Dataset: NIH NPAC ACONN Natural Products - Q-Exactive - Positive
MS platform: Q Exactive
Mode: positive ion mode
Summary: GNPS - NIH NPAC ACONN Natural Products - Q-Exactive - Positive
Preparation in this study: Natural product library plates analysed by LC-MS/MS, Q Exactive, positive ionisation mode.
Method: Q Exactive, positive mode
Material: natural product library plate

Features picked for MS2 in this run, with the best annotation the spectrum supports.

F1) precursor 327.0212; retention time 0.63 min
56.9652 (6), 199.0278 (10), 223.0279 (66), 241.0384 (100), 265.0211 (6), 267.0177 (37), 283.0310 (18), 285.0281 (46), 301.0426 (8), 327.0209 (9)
Not annotated.

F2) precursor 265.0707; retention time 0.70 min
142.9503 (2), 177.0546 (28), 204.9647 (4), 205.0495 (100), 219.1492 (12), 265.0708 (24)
Likely formula C13H12O6 ([M+H]+, ion C13H13O6+).
Possible structures for C13H12O6 [M+H]+ (probability): 0.10 Penialidin F, CC1(O)Cc2oc3cc(O)c(O)cc3c(=O)c2CO1; 0.90 other
Peak formulas, by exact mass: 177.0546 C10H9O3+ (loss of C3H4O3); 205.0495 C11H9O4+ (loss of C2H4O2); 265.0708 C13H13O6+ (precursor)

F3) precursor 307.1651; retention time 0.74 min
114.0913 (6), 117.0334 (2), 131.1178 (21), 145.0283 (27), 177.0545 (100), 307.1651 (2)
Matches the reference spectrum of N-(4-acetamidobutyl)-3-(4-hydroxy-3-methoxyphenyl)prop-2-enamide. Formula C16H22N2O4, ion [M+H]+, structure COc1cc(C=CC(=O)NCCCCNC(C)=O)ccc1O. Belongs to Phenylpropanoids and polyketides > Cinnamic acids and derivatives.
Peak formulas, by exact mass: 114.0913 C6H12NO+ from *CCCCNC(C)=O; 117.0334 C8H5O+; 131.1178 C6H15N2O+ from *NCCCCNC(C)=O; 145.0283 C9H5O2+; 177.0545 C10H9O3+ feruloyl acylium; 307.1651 C16H23N2O4+ (precursor)

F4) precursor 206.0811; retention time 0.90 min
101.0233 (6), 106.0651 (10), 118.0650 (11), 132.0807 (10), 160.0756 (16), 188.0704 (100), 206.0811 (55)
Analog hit: 3-[N-(4-methylphenyl)carbamoyl]propanoic acid | Cc1ccc(NC(=O)CCC(=O)O)cc1 | [M+H]+ | delta -2.0157 | -H2. Likely C11H11NO3, observed as [M+H]+. Most simply two fewer hydrogens (one more ring or double bond), position undetermined. The link is tentative.
Peak formulas, by exact mass: 101.0233 C4H5O3+; 106.0651 C7H8N+; 118.0650 C8H8N+ (loss of C3H4O3); 132.0807 C9H10N+ (loss of C2H2O3); 160.0756 C10H10NO+ (loss of CH2O2); 188.0704 C11H10NO2+ (loss of H2O); 206.0811 C11H12NO3+ (precursor)

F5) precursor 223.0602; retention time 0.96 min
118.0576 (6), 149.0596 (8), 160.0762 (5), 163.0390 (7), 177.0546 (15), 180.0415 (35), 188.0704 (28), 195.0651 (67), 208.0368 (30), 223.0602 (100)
The ion is C11H11O5+.
Peak formulas, by exact mass: 149.0596 C9H9O2+ (loss of C2H2O3); 163.0390 C9H7O3+ (loss of C2H4O2); 177.0546 C10H9O3+ (loss of CH2O2); 180.0415 C9H8O4+•; 195.0651 C10H11O4+ (loss of CO); 208.0368 C10H8O5+•; 223.0602 C11H11O5+ (precursor)

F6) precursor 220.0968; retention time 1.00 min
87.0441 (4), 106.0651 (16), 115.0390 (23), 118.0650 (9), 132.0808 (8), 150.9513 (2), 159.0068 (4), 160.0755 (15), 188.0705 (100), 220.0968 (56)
The ion is C12H14NO3+.
Peak formulas, by exact mass: 87.0441 C4H7O2+; 106.0651 C7H8N+; 115.0390 C5H7O3+; 118.0650 C8H8N+; 132.0808 C9H10N+ (loss of C3H4O3); 160.0755 C10H10NO+ (loss of C2H4O2); 188.0705 C11H10NO2+ (loss of CH4O); 220.0968 C12H14NO3+ (precursor)

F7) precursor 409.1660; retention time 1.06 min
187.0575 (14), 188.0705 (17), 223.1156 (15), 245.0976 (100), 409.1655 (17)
Unknown.

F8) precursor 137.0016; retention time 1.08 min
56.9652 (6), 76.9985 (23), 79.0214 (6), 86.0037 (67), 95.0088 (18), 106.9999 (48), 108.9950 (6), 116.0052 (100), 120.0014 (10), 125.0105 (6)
No confident match or formula.

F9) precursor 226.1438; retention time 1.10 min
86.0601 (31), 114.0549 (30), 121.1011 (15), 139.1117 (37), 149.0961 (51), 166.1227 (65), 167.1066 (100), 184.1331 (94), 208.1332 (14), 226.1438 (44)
The ion is C12H20NO3+.
Peak formulas, by exact mass: 86.0601 C4H8NO+; 114.0549 C5H8NO2+; 121.1011 C9H13+; 139.1117 C9H15O+ (loss of C3H5NO2); 149.0961 C10H13O+ (loss of C2H7NO2); 166.1227 C10H16NO+ (loss of C2H4O2); 167.1066 C10H15O2+ (loss of C2H5NO); 184.1331 C10H18NO2+ (loss of C2H2O); 208.1332 C12H18NO2+ (loss of H2O); 226.1438 C12H20NO3+ (precursor)

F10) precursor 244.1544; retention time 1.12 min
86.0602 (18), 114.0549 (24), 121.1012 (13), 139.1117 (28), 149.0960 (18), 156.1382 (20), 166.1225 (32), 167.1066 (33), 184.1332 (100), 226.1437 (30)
C12H21NO4, seen as [M+H]+. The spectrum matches 8-acetamido-2-methyl-7-oxononanoic acid, CC(=O)NC(C)C(=O)CCCCC(C)C(=O)O (MSI level 2). Isomers are not excluded. Belongs to Lipids and lipid-like molecules / Fatty Acyls.
Peak formulas, by exact mass: 86.0602 C4H8NO+ from *C(C)NC(C)=O; 114.0549 C5H8NO2+ from *C(=O)C(C)NC(C)=O; 121.1012 C9H13+; 139.1117 C9H15O+; 149.0960 C10H13O+ (loss of C2H9NO3); 156.1382 C9H18NO+ (loss of C3H4O3); 166.1225 C10H16NO+ (loss of C2H6O3); 167.1066 C10H15O2+ (loss of C2H7NO2); 184.1332 C10H18NO2+ (loss of C2H4O2); 226.1437 C12H20NO3+ (loss of H2O)

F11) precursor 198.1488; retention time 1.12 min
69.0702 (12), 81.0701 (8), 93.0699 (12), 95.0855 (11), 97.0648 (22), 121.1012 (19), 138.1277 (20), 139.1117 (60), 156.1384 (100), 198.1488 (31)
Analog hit: 8-acetamido-2-methyl-7-oxononanoic acid | CC(=O)NC(C)C(=O)CCCCC(C)C(=O)O | [M+H-H2O]+ | delta -27.9949 | -CO. Ion formula C11H20NO2+. The scaffold is a hypothesis.
Peak formulas, by exact mass: 69.0702 C5H9+; 81.0701 C6H9+; 93.0699 C7H9+; 95.0855 C7H11+; 97.0648 C6H9O+; 121.1012 C9H13+ (loss of C2H7NO2); 138.1277 C9H16N+ (loss of C2H4O2); 139.1117 C9H15O+ (loss of C2H5NO); 156.1384 C9H18NO+ (loss of C2H2O); 198.1488 C11H20NO2+ (precursor)

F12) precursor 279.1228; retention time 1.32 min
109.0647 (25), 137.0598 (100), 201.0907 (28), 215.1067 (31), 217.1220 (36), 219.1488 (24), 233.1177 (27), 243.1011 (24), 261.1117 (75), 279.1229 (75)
Likely formula C15H18O5 ([M+H]+, ion C15H19O5+).
Possible structures for C15H18O5 [M+H]+ (probability): 0.20 CC1=CC(=O)CC2(C)CC3(O)OC(=O)C(C)=C3CC12O; 0.04 COC1=CCC(CC=C(C)C=CC=CC(=O)O)OC1=O; 0.76 other
Peak formulas, by exact mass: 109.0647 C7H9O+; 137.0598 C8H9O2+; 201.0907 C13H13O2+ (loss of C2H6O3); 215.1067 C14H15O2+ (loss of CH2O2 + H2O); 217.1220 C14H17O2+ (loss of CH2O3); 233.1177 C14H17O3+ (loss of CH2O2); 243.1011 C15H15O3+ (loss of 2 H2O); 261.1117 C15H17O4+ (loss of H2O); 279.1229 C15H19O5+ (precursor)
